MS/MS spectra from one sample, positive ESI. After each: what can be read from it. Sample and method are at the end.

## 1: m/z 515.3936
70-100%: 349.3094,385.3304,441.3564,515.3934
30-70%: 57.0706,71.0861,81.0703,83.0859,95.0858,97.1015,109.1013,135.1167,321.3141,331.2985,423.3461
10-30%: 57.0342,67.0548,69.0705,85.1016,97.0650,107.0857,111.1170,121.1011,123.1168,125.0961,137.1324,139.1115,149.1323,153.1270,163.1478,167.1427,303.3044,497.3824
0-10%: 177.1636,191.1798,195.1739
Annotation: Tentative composition C29H55O7+. RT 7.9 min.
Assigned peaks: 515.3934 precursor | 497.3824 C29H53O6+ (loss of H2O) | 441.3564 C26H49O5+ (loss of C3H6O2) | 423.3461 C26H47O4+ (loss of C3H8O3) | 385.3304 C23H45O4+ | 349.3094 C23H41O2+ | 321.3141 C22H41O+ | 303.3044 C22H39+ | 195.1739 C13H23O+ | 191.1798 C14H23+ | 177.1636 C13H21+ | 167.1427 C11H19O+ | 163.1478 C12H19+ | 153.1270 C10H17O+ | 149.1323 C11H17+ | 139.1115 C9H15O+ | 137.1324 C10H17+ | 135.1167 C10H15+ | 125.0961 C8H13O+ | 123.1168 C9H15+ | 121.1011 C9H13+ | 111.1170 C8H15+ | 109.1013 C8H13+ | 107.0857 C8H11+ | 97.1015 C7H13+ | 97.0650 C6H9O+ | 95.0858 C7H11+ | 85.1016 C6H13+ | 83.0859 C6H11+ | 81.0703 C6H9+ | 71.0861 C5H11+ | 69.0705 C5H9+ | 67.0548 C5H7+ | 57.0706 C4H9+ | 57.0342 C3H5O+

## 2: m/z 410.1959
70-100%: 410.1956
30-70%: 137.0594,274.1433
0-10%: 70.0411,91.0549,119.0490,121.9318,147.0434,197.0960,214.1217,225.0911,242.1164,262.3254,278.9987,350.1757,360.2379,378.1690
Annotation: Tentative composition C24H28NO5+. RT 7.3 min.
Assigned peaks: 410.1956 precursor | 378.1690 C23H24NO4+ (loss of CH4O) | 350.1757 C22H24NO3+ (loss of C2H4O2) | 274.1433 C16H20NO3+ | 242.1164 C15H16NO2+ | 225.0911 C15H13O2+ | 214.1217 C14H16NO+ | 197.0960 C14H13O+ | 147.0434 C9H7O2+ | 137.0594 C8H9O2+ | 119.0490 C8H7O+ | 91.0549 C7H7+

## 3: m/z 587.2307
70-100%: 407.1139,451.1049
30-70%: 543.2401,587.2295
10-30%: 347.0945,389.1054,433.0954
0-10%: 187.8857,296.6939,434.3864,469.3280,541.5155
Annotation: C25H40NaO14+; most likely C25H40O14 as [M+Na]+. No structure assigned. RT 5.6 min.
Assigned peaks: 587.2295 precursor | 543.2401 C24H40NaO12+ (loss of CO2) | 451.1049 C15H24NaO14+ | 433.0954 C15H22NaO13+ | 389.1054 C14H22NaO11+ | 347.0945 C12H20NaO10+

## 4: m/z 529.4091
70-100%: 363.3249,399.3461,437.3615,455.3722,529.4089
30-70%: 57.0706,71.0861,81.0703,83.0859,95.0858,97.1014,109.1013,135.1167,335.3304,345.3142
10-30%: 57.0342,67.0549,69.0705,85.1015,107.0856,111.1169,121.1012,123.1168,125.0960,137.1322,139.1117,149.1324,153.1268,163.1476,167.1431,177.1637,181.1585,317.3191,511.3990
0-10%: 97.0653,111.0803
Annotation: Tentative composition C30H57O7+. RT 8.4 min.
Assigned peaks: 529.4089 precursor | 511.3990 C30H55O6+ (loss of H2O) | 455.3722 C27H51O5+ (loss of C3H6O2) | 437.3615 C27H49O4+ (loss of C3H8O3) | 399.3461 C24H47O4+ | 363.3249 C24H43O2+ | 335.3304 C23H43O+ | 317.3191 C23H41+ | 181.1585 C12H21O+ | 177.1637 C13H21+ | 167.1431 C11H19O+ | 163.1476 C12H19+ | 153.1268 C10H17O+ | 149.1324 C11H17+ | 139.1117 C9H15O+ | 137.1322 C10H17+ | 135.1167 C10H15+ | 125.0960 C8H13O+ | 123.1168 C9H15+ | 121.1012 C9H13+ | 111.1169 C8H15+ | 111.0803 C7H11O+ | 109.1013 C8H13+ | 107.0856 C8H11+ | 97.1014 C7H13+ | 97.0653 C6H9O+ | 95.0858 C7H11+ | 85.1015 C6H13+ | 83.0859 C6H11+ | 81.0703 C6H9+ | 71.0861 C5H11+ | 69.0705 C5H9+ | 67.0549 C5H7+ | 57.0706 C4H9+ | 57.0342 C3H5O+

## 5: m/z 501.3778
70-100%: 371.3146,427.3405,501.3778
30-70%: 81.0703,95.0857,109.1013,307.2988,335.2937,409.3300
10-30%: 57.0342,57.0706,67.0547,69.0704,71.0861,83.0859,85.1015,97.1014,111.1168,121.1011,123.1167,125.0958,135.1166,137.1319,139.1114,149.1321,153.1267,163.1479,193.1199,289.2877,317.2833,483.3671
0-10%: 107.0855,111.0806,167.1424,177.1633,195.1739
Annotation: Level 4: C28H53O7+. RT 7.4 min.
Assigned peaks: 501.3778 precursor | 483.3671 C28H51O6+ (loss of H2O) | 427.3405 C25H47O5+ (loss of C3H6O2) | 409.3300 C25H45O4+ (loss of C3H8O3) | 371.3146 C22H43O4+ | 335.2937 C22H39O2+ | 307.2988 C21H39O+ | 289.2877 C21H37+ | 195.1739 C13H23O+ | 177.1633 C13H21+ | 167.1424 C11H19O+ | 163.1479 C12H19+ | 153.1267 C10H17O+ | 149.1321 C11H17+ | 139.1114 C9H15O+ | 137.1319 C10H17+ | 135.1166 C10H15+ | 125.0958 C8H13O+ | 123.1167 C9H15+ | 121.1011 C9H13+ | 111.1168 C8H15+ | 111.0806 C7H11O+ | 109.1013 C8H13+ | 107.0855 C8H11+ | 97.1014 C7H13+ | 95.0857 C7H11+ | 85.1015 C6H13+ | 83.0859 C6H11+ | 81.0703 C6H9+ | 71.0861 C5H11+ | 69.0704 C5H9+ | 67.0547 C5H7+ | 57.0706 C4H9+ | 57.0342 C3H5O+

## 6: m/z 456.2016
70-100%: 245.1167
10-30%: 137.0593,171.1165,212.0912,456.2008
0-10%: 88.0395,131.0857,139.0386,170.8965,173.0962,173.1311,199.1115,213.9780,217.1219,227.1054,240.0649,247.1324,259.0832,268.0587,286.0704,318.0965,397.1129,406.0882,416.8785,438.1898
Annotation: Ion formula C25H30NO7+; adduct and structure open. RT 5.8 min.
Assigned peaks: 456.2008 precursor | 245.1167 C15H17O3+ | 227.1054 C15H15O2+ | 212.0912 C10H14NO4+ | 199.1115 C14H15O+ | 171.1165 C13H15+ | 139.0386 C7H7O3+ | 137.0593 C8H9O2+

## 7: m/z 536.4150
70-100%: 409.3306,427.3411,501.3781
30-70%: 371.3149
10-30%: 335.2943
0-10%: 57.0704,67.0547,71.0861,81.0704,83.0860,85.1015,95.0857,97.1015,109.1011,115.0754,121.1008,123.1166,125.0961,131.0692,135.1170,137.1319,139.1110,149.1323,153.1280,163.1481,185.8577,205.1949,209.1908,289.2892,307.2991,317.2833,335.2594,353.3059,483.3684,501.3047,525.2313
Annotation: C28H58NO8+; most likely C28H54O8 as [M+NH4]+. No structure assigned. RT 7.4 min.
Candidates for C28H54O8 [M+NH4]+, with the chance of each: O=C(CCCCCCCCCCCCCCCCCCCCC(=O)OCC(O)CO)OCC(O)CO (in silico), p=15% | O=C(CCCCCCCCCCCCCCCCCCCCC(=O)OC(CO)CO)OC(CO)CO (in silico), p=5% | CC(C)CCCCCCCCCCCCCCCC(CC(=O)OCC(O)CO)C(=O)OCC(O)CO, p=5% | other, p=75%
Assigned peaks: 501.3781 C28H53O7+ (loss of H2O + NH3) | 483.3684 C28H51O6+ (loss of 2 H2O + NH3) | 427.3411 C25H47O5+ | 409.3306 C25H45O4+ | 371.3149 C22H43O4+ | 289.2892 C21H37+ | 109.1011 C8H13+ | 97.1015 C7H13+ | 95.0857 C7H11+ | 81.0704 C6H9+ | 71.0861 C5H11+

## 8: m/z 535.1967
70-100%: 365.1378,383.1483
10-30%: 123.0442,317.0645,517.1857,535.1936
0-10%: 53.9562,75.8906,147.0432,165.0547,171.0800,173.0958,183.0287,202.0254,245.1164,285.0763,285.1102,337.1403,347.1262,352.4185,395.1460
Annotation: Ion formula C30H31O9+; adduct and structure open. RT 6.0 min.
Assigned peaks: 535.1936 precursor | 517.1857 C30H29O8+ (loss of H2O) | 383.1483 C22H23O6+ | 365.1378 C22H21O5+ | 347.1262 C22H19O4+ | 317.0645 C16H13O7+ | 285.0763 C16H13O5+ | 245.1164 C15H17O3+ | 183.0287 C8H7O5+ | 173.0958 C12H13O+ | 171.0800 C12H11O+ | 165.0547 C9H9O3+ | 147.0432 C9H7O2+ | 123.0442 C7H7O2+

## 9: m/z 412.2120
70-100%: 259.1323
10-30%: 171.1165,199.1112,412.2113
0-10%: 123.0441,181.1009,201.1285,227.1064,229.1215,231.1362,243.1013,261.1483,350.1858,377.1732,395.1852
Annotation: Ion formula C24H30NO5+; adduct and structure open. RT 6.0 min.
Assigned peaks: 412.2113 precursor | 395.1852 C24H27O5+ (loss of NH3) | 261.1483 C16H21O3+ | 259.1323 C16H19O3+ | 227.1064 C15H15O2+ | 199.1112 C14H15O+ | 171.1165 C13H15+

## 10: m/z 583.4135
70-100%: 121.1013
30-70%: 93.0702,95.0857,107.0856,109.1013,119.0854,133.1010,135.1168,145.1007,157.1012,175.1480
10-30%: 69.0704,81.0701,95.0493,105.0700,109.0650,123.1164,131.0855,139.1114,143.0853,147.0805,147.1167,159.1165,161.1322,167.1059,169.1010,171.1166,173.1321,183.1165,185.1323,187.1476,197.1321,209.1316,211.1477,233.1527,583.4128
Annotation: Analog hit: Astaxanthin | CC(C=CC=C(C)C=CC1C(C)C(=O)C(=O)CC1(C)C)=CC=CC=C(C)C=CC=C(C)C=CC1C(C)C(=O)C(=O)CC1(C)C | [M+H]+ | delta -13.9793 | +H2 -O. Formula C40H54O3, [M+H]+. The formula is firmer than the structure. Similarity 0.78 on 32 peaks. RT 7.8 min.
Assigned peaks: 583.4128 precursor | 211.1477 C16H19+ | 209.1316 C16H17+ | 197.1321 C15H17+ | 187.1476 C14H19+ | 185.1323 C14H17+ | 183.1165 C14H15+ | 175.1480 C13H19+ | 173.1321 C13H17+ | 171.1166 C13H15+ | 169.1010 C13H13+ | 161.1322 C12H17+ | 159.1165 C12H15+ | 157.1012 C12H13+ | 147.1167 C11H15+ | 145.1007 C11H13+ | 143.0853 C11H11+ | 135.1168 C10H15+ | 133.1010 C10H13+ | 131.0855 C10H11+ | 123.1164 C9H15+ | 121.1013 C9H13+ | 119.0854 C9H11+ | 109.1013 C8H13+ | 107.0856 C8H11+ | 105.0700 C8H9+ | 95.0857 C7H11+ | 95.0493 C6H7O+ | 93.0702 C7H9+ | 81.0701 C6H9+ | 69.0704 C5H9+

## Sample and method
Sample origin: Neolitsea sericea
Instrument: Orbitrap Fusion
Study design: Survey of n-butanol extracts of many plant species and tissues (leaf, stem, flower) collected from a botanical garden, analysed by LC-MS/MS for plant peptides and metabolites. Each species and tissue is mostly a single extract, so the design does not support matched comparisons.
Material: stem
Setting: botanical garden, adult live plants
Title: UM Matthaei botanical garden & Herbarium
